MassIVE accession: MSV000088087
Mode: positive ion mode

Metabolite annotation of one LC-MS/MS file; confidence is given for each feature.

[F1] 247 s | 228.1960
55.0547 18 C4H7+
67.0546 26 C5H7+
69.0702 19 C5H9+
81.0700 43 C6H9+
83.0856 41 C6H11+
93.0699 12 C7H9+
95.0855 100 C7H11+
97.1012 30 C7H13+
109.1013 66 C8H13+
111.0806 12 C7H11O+
119.0857 20 C9H11+
133.1015 23 C10H13+ (C3H13NO2 lost)
147.1171 14 C11H15+ (C2H11NO2 lost)
151.1482 13 C11H19+ (C2H7NO2 lost)
175.1483 79 C13H19+ (2 H2O + NH3 lost)
176.1517 11
193.1591 32 C13H21O+ (H2O + NH3 lost)
228.1958 16 C13H26NO2+ (precursor)
Ion formula C13H26NO2+; adduct and structure open. Confidence 1.00.

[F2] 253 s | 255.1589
57.0704 10 C4H9+
95.0855 7 C7H11+
109.1014 17 C8H13+
111.0805 3
123.1169 3
125.0963 4
135.0807 3
135.1171 4
137.0964 9 C9H13O+
139.0757 12 C8H11O2+
149.1327 12 C11H17+
151.1482 11 C11H19+
167.1432 8 C11H19O+ (C3H4O3 lost)
191.1434 4
193.1593 3
195.1384 100 C12H19O2+ (C2H4O2 lost)
196.1419 12
255.1590 12 C14H23O4+ (precursor)
Ion C14H23O4+, likely [M+H]+ of C14H22O4; structure open. Confidence 0.90.

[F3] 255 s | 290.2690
56.0500 8 C3H6N+
57.0703 4 C4H9+
58.0656 6 C3H8N+
71.0857 4 C5H11+
74.0603 10 C3H8NO+
85.1014 2 C6H13+
88.0757 8 C4H10NO+
90.9766 6
95.0856 2 C7H11+
118.0864 6 C5H12NO2+
122.0814 7 C4H12NO3+
123.0807 2 C8H11O+
226.1796 2
242.2478 39 C15H32NO+ (CH4O2 lost)
243.2513 6
250.1775 3
272.2575 2
290.2689 100 C16H36NO3+ (precursor)
Ion formula C16H36NO3+; adduct and structure open. Confidence 0.99.

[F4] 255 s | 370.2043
67.0546 14 C5H7+
69.0702 10 C5H9+
79.0544 11 C6H7+
81.0701 17 C6H9+
86.0059 9 C3H4NS+
93.0699 11 C7H9+
95.0855 23 C7H11+
107.0856 12 C8H11+
109.1013 11 C8H13+
116.0707 47 C5H10NO2+
119.0856 11 C9H11+
132.0116 100 C4H6NO2S+
146.0272 11 C5H8NO2S+
189.1643 11 C14H21+
264.1781 23 C16H26NS+
310.1834 60 C17H28NO2S+ (C2H4O2 lost)
324.1991 34 C18H30NO2S+ (CH2O2 lost)
370.2047 75 C19H32NO4S+ (precursor)
Ion C19H32NO4S+, likely [M+H]+ of C19H31NO4S; structure open. Confidence 0.86.

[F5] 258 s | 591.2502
79.0545 9 C6H7+
91.0544 11 C7H7+
107.0494 8 C7H7O+
109.0449 26 C7H6F+
266.0982 12 C17H13FNO+
280.1503 8 C19H19FN+
292.0764 24
294.1293 37 C19H17FNO+
295.1330 8
296.1452 14 C19H19FNO+
306.1295 8 C20H17FNO+
308.1446 100
309.1479 24
422.1408 10 C24H21FNO5+
436.1929 12 C26H27FNO4+
438.2076 54
439.2119 17
573.2427 7
Ion C33H36FN2O7+, likely [M+H]+ of C33H35FN2O7; structure open. Confidence 0.96.

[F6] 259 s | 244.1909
69.0702 8 C5H9+
81.0700 19 C6H9+
83.0857 17 C6H11+
90.9767 8
93.0700 8 C7H9+
95.0855 17 C7H11+
97.1013 17 C7H13+
107.0857 13 C8H11+
107.9668 19
109.0650 8 C7H9O+
121.1013 17 C9H13+
163.1481 27 C12H19+ (CH7NO3 lost)
169.0863 10
180.1747 36 C12H22N+ (CH2O2 + H2O lost)
181.1588 16 C12H21O+ (CH5NO2 lost)
208.1698 15 C13H22NO+ (2 H2O lost)
226.1801 100 C13H24NO2+ (H2O lost)
227.1833 20
Ion C13H26NO3+, likely [M+H]+ of C13H25NO3; structure open. Class: Fatty Acyls. Confidence 0.94.
Candidates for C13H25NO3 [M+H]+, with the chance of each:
13-amino-13-oxotridecanoic acid, NC(=O)CCCCCCCCCCCC(=O)O (in silico), p=0.21
not listed, p=0.79

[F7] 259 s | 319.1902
73.1006 7 C5H13+
95.0856 9 C7H11+
97.0651 11 C6H9O+
97.1014 8 C7H13+
125.0963 13 C8H13O+
149.0966 11 C10H13O+
150.0918 17
165.0912 100 C10H13O2+
166.0949 9
177.0915 14 C11H13O2+
203.1073 25 C13H15O2+
220.0797 10
275.1756 7
283.1691 22 C19H23O2+ (2 H2O lost)
301.1801 22 C19H25O3+ (H2O lost)
301.9956 7
302.1829 9
319.1910 17 C19H27O4+ (precursor)
Ion formula C19H27O4+; adduct and structure open. Confidence 1.00.

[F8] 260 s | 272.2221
62.9821 14
69.0701 8 C5H9+
81.0700 11 C6H9+
83.0857 7 C6H11+
90.9766 17
95.0856 18 C7H11+
109.1013 11 C8H13+
121.1013 9 C9H13+
135.1170 8 C10H15+
152.1434 8 C10H18N+
191.1795 8 C14H23+ (CH7NO3 lost)
195.1382 7 C12H19O2+ (C3H11NO lost)
208.2061 22 C14H26N+ (CH2O2 + H2O lost)
228.1961 8 C13H26NO2+ (C2H4O lost)
236.2007 11 C15H26NO+ (2 H2O lost)
254.2114 100 C15H28NO2+ (H2O lost)
254.2476 15
255.2150 18
Ion C15H30NO3+, likely [M+H]+ of C15H29NO3; structure open. Confidence 0.94.
Candidates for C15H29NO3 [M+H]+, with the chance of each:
15-amino-15-oxopentadecanoic acid, NC(=O)CCCCCCCCCCCCCC(=O)O (in silico), p=0.16
not listed, p=0.84

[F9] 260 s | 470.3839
59.0496 25 C3H7O+
81.0700 21 C6H9+
93.0698 12 C7H9+
95.0855 15 C7H11+
107.0856 14 C8H11+
109.1013 23 C8H13+
145.1013 25 C11H13+
159.1169 14 C12H15+
213.1637 12 C16H21+
241.1950 16 C18H25+
253.1951 16 C19H25+
255.2110 13 C19H27+
381.3148 100 C27H41O+ (H11NO4 lost)
382.3184 34
399.3258 94 C27H43O2+ (H9NO3 lost)
400.3303 25
417.3360 36 C27H45O3+ (2 H2O + NH3 lost)
418.3392 12
Ion C27H52NO5+, likely [M+NH4]+ of C27H48O5; structure open. Confidence 0.96.
Candidates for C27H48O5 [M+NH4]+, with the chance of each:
5beta-Bufol, CC(CCCC(C)(O)CO)C1CCC2C3C(O)CC4CC(O)CCC4(C)C3CC(O)C12C, p=0.14
5b-Cholestane-3a,7a,12a,24,25-pentol, CC(CCC(O)C(C)(C)O)C1CCC2C3C(O)CC4CC(O)CCC4(C)C3CC(O)C12C, p=0.08
5b-Cholestane-3a,7a,12a,23R,25-pentol, CC(CC(O)CC(C)(C)O)C1CCC2C3C(O)CC4CC(O)CCC4(C)C3CC(O)C12C, p=0.05
5beta-cholestane-3alpha,7alpha,12alpha,24,26-pentol, CC(CO)C(O)CCC(C)C1CCC2C3C(O)CC4CC(O)CCC4(C)C3CC(O)C12C, p=0.04
not listed, p=0.69

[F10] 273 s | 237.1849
80.9481 36
89.0598 50
90.9766 78
95.0855 63 C7H11+
107.0855 32 C8H11+
107.9669 43
109.1013 39 C8H13+
121.1014 87 C9H13+
123.0807 100 C8H11O+
126.1281 30
137.0966 48 C9H13O+
146.0602 58
147.0681 50
151.1120 34 C10H15O+ (C5H10O lost)
172.9778 71
179.1067 38 C11H15O2+ (C4H10 lost)
201.1289 29
237.1846 65 C15H25O2+ (precursor)
Ion formula C15H25O2+; adduct and structure open. Confidence 0.99.

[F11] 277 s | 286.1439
69.0704 3
81.0700 4
82.9452 4
84.0808 5 C5H10N+
86.0966 5 C5H12N+
91.8888 3
95.0856 3
97.1014 3
112.0759 7 C6H10NO+
115.0544 4 C9H7+
121.1014 3
135.0443 21 C8H7O2+
143.0495 3 C10H7O+
171.0443 4 C11H7O2+
173.0601 5 C11H9O2+
201.0551 100 C12H9O3+ (C5H11N lost)
202.0585 19
286.1438 96 C17H20NO3+ (precursor)
C17H19NO3, [M+H]+: Piperine or an isomer (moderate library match). c1(C=CC=CC(=O)N2CCCCC2)ccc2c(c1)OCO2

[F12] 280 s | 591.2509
79.0544 6 C6H7+
91.0542 9 C7H7+
107.0492 5 C7H7O+
109.0450 17 C7H6F+
254.0973 7
266.0984 7 C17H13FNO+
280.1493 8 C19H19FN+
292.0765 12
294.1291 30
295.1322 6
296.1448 10 C19H19FNO+
306.1289 9
308.1445 100
309.1480 17
436.1928 16 C26H27FNO4+
438.2074 41
439.2106 12
573.2396 5 C33H34FN2O6+ (H2O lost)
Ion C33H36FN2O7+, likely [M+H]+ of C33H35FN2O7; structure open. Confidence 0.96.

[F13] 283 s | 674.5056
57.0340 7 C3H5O+
59.0496 100 C3H7O+
60.0529 3
115.0756 3
117.0912 33 C6H13O2+
118.0946 2
175.1333 11 C9H19O3+
233.1754 4
Best structure, with high confidence: PPG (11), CC(O)COC(C)COC(C)COC(C)COC(C)COC(C)COC(C)COC(C)COC(C)COC(C)COC(C)CO (C33H68O12, [M+NH4]+). Confidence 0.94.
Candidates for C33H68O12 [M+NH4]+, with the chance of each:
PPG (11), CC(O)COC(C)COC(C)COC(C)COC(C)COC(C)COC(C)COC(C)COC(C)COC(C)COC(C)CO, p=0.94
not listed, p=0.06

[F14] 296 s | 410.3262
81.0702 8 C6H9+
95.0856 6 C7H11+
107.0858 9 C8H11+
109.1015 7 C8H13+
121.1016 8 C9H13+
135.1172 15 C10H15+
149.1330 8 C11H17+
161.1328 7 C12H17+
175.1487 10 C13H19+
195.1388 6 C12H19O2+
215.1796 12 C16H23+
221.1537 7 C14H21O2+
243.2108 9
275.2013 7
339.2685 13 C24H35O+ (H9NO3 lost)
357.2788 100 C24H37O2+ (2 H2O + NH3 lost)
358.2824 30
410.3242 23 C24H44NO4+ (precursor)
C24H40O4, seen as [M+NH4]+. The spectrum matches Deoxycholic acid, CC(CCC(=O)O)C1CCC2C3CCC4CC(O)CCC4(C)C3CC(O)C12C (MSI level 2). Ambiguous: ChenoDeoxyCholic acid (CC(CCC(=O)O)C1CCC2C3C(O)CC4CC(O)CCC4(C)C3CCC12C) fits too.

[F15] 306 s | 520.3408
60.0812 8 C3H10N+
67.0546 4
69.0857 3
86.0966 27 C5H12N+
95.0855 4 C7H11+
104.1071 100 C5H14NO+
105.1105 4
109.1012 5 C8H13+
125.0004 7 C2H6O4P+
156.0127 3
165.8854 3
184.0737 92 C5H15NO4P+
250.1435 3
284.0506 3
290.1711 3
340.1044 3
409.4429 4
510.6021 4
Level 3: LPC 18:2 | C26H50NO7P | [M+H]+. Double-bond position and branching are not determined.

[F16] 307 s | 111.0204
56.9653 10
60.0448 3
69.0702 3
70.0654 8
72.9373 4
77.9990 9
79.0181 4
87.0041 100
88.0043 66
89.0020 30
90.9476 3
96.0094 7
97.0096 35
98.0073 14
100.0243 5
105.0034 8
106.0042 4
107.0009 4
No confident match or formula.

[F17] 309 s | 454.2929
57.0340 3
57.0703 8 C4H9+
67.0546 3
71.0858 9 C5H11+
81.0700 4 C6H9+
83.0856 4
85.1012 5 C6H13+
95.0856 6 C7H11+
97.1012 3
109.1013 4
123.1170 3
257.2478 4
313.2737 100 C19H37O3+
314.2771 20
383.3312 11
384.3334 5
401.3409 7
Fragments are those of a lysophosphatidylethanolamine. Mass fits LPE 16:0, C21H44NO7P, as [M+H]+.

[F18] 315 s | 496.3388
59.0496 2
60.0813 6 C3H10N+
81.0702 3
86.0965 18 C5H12N+
88.0393 3
95.0856 2
104.1071 88 C5H14NO+
105.1106 5
125.0002 5 C2H6O4P+
165.0916 2
167.9800 5
184.0737 100 C5H15NO4P+
185.0776 4
254.8017 2
313.2741 4
437.2036 4
496.3386 7 C24H51NO7P+ (precursor)
[M+H]+ of LPC 16:0, C24H50NO7P (rule-based lipid annotation). The spectrum gives chain length, not branching or attachment site.

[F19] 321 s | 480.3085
55.0548 7 C4H7+
62.0605 36 C2H8NO+
67.0546 11 C5H7+
69.0702 15 C5H9+
71.0859 6 C5H11+
81.0700 13 C6H9+
83.0856 11 C6H11+
93.0698 7 C7H9+
95.0856 11 C7H11+
97.1012 7 C7H13+
107.0856 6 C8H11+
121.1013 9 C9H13+
135.1169 7 C10H15+
155.0104 10 C3H8O5P+
165.0912 8 C10H13O2+
308.2950 11 C20H38NO+
339.2892 100 C21H39O3+
340.2928 29
Fragments are those of a lysophosphatidylethanolamine. Mass fits LPE 18:1, C23H46NO7P, as [M+H]+.

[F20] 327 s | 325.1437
69.0702 4 C5H9+
80.9480 5
83.0855 4
91.9673 2
96.0135 2
123.0416 3
123.0807 4
135.1175 3
165.0700 5 C13H9+
179.0857 100 C14H11+
180.0893 14
197.0789 4
205.0652 19 C15H9O+
207.1170 48 C16H15+
208.1203 7
236.1333 3
251.1062 9 C17H15O2+ (C3H6O2 lost)
321.9301 2
Ion formula C20H21O4+; adduct and structure open. Confidence 1.00.

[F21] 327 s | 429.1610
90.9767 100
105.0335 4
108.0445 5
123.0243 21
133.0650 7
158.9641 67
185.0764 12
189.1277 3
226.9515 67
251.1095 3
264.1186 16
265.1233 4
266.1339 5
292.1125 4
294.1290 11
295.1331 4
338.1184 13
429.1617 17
Not annotated.

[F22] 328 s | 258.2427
57.0704 10 C4H9+
62.0605 12 C2H8NO+
72.0447 14 C3H6NO+
80.9481 7
83.0856 7 C6H11+
91.8883 8
108.1294 5
109.1013 8 C8H13+
123.0809 7 C8H11O+
212.2370 6 C14H30N+ (CH2O2 lost)
222.1030 6
230.2481 100 C14H32NO+ (CO lost)
231.2524 11
237.1226 6
240.2321 34 C15H30NO+ (H2O lost)
241.2167 9 C15H29O2+ (NH3 lost)
241.2364 9
258.2429 55 C15H32NO2+ (precursor)
Ion C15H32NO2+, likely [M+H]+ of C15H31NO2; structure open. Confidence 0.89.
Candidates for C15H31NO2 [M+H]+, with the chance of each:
CCCCCCCCCCCCN(C=O)CCO (in silico), p=0.20
not listed, p=0.80

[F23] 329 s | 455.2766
57.0704 4 C4H9+
69.0702 5 C5H9+
83.0855 4
89.0598 4
90.9766 4
97.1013 8 C7H13+
98.9842 36 H4O4P+
105.0700 10 C8H9+
111.1172 4 C8H15+
123.1166 4
155.0105 100 C3H8O5P+
173.0212 13 C3H10O6P+
205.1580 3
229.0472 14 C6H14O7P+
267.0867 4
314.8340 4
362.7610 4
382.0765 4
Ion C21H44O8P+, likely [M+H]+ of C21H43O8P; structure open. Confidence 0.95.

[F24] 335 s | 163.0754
57.0705 7
62.9822 5
79.0543 4 C6H7+ (C4H4O2 lost)
82.0142 5
83.0603 6
89.0599 6
100.0245 19
105.0337 100 C7H5O+ (C3H6O lost)
105.0702 5 C8H9+ (C2H2O2 lost)
106.0371 7
107.0606 4
113.9639 8
118.0351 5
123.0809 5
140.0306 7
148.0876 6
157.1889 5
163.0752 29 C10H11O2+ (precursor)
Ion formula C10H11O2+; adduct and structure open. Possibly formed in the source. Confidence 0.94.

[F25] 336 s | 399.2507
55.0547 38 C4H7+
57.0704 77 C4H9+
59.0496 8 C3H7O+
71.0858 5 C5H11+
83.0856 32 C6H11+
95.0856 5 C7H11+
98.9842 19 H4O4P+
101.0962 33 C6H13O+
119.0858 5 C9H11+
121.0650 4 C8H9O+
125.0002 6 C2H6O4P+
128.9536 7
143.0106 19 C2H8O5P+
199.0734 100 C6H16O5P+
200.0770 5
226.1801 5
299.1618 37 C12H28O6P+
300.1650 5
Best structure, with high confidence: Tri(butoxyethyl)phosphate, CCCCOCCOP(=O)(OCCOCCCC)OCCOCCCC (C18H39O7P, [M+H]+). Confidence 0.95.
Candidates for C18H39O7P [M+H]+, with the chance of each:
Tri(butoxyethyl)phosphate, CCCCOCCOP(=O)(OCCOCCCC)OCCOCCCC, p=0.95
not listed, p=0.05

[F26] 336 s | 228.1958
55.0547 19 C4H7+
67.0546 33 C5H7+
69.0701 20 C5H9+
81.0700 44 C6H9+
83.0857 48 C6H11+
90.9766 39
91.9800 13
95.0856 100 C7H11+
97.1012 34 C7H13+
109.1013 59 C8H13+
111.0807 14 C7H11O+
116.9519 18
119.0858 16 C9H11+
133.1015 25 C10H13+ (C3H13NO2 lost)
147.1169 19 C11H15+ (C2H11NO2 lost)
175.1484 59 C13H19+ (2 H2O + NH3 lost)
193.1592 19 C13H21O+ (H2O + NH3 lost)
228.1959 14 C13H26NO2+ (precursor)
Ion formula C13H26NO2+; adduct and structure open. Confidence 1.00.

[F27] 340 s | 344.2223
69.0702 8 C5H9+
84.0809 16 C5H10N+
86.0965 70 C5H12N+
89.0597 7
90.9767 11
98.0965 9 C6H12N+
105.0336 23
112.0758 21 C6H10NO+
120.0448 5
133.0865 5
135.0443 100 C8H7O2+
136.0479 6
163.0753 26
164.0791 11
197.0765 5
198.0718 10
222.1853 8 C14H24NO+
344.2217 50 C21H30NO3+ (precursor)
[M+H]+ of C21H29NO3. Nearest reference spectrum Piperolein B, O=C(CCCCCCC=Cc1ccc2c(c1)OCO2)N1CCCCC1; the fit is partial, so an isomer is as likely.

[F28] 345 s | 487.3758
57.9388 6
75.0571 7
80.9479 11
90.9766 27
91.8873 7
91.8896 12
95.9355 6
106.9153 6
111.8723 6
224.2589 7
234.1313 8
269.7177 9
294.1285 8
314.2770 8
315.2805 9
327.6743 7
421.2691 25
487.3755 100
Unknown.

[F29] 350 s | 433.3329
85.0649 15 C5H9O+
90.9766 24
95.0856 8 C7H11+
109.1013 8 C8H13+
113.0599 7 C6H9O2+
119.0858 20 C9H11+
135.1173 8 C10H15+
147.1171 10 C11H15+
159.1168 8 C12H15+
161.1326 12 C12H17+
255.2106 65 C19H27+
256.2140 6
273.2212 100 C19H29O+
274.2246 19
303.7618 6
312.3090 6
415.3216 17 C27H43O3+ (H2O lost)
433.3314 9 C27H45O4+ (precursor)
Ion C27H45O4+, likely [M+H]+ of C27H44O4; structure open. Confidence 0.96.
Candidates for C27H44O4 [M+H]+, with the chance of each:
Barbourgenin, CC1C2C(CC3C4CCC5CC(O)CCC5(C)C4CCC32C)OC12CCC(CO)CO2, p=0.06
CC1COC(C2(O)OC3CC4C5CCC6CC(O)CCC6(C)C5CCC4(C)C3C2C)C1, p=0.05
not listed, p=0.89
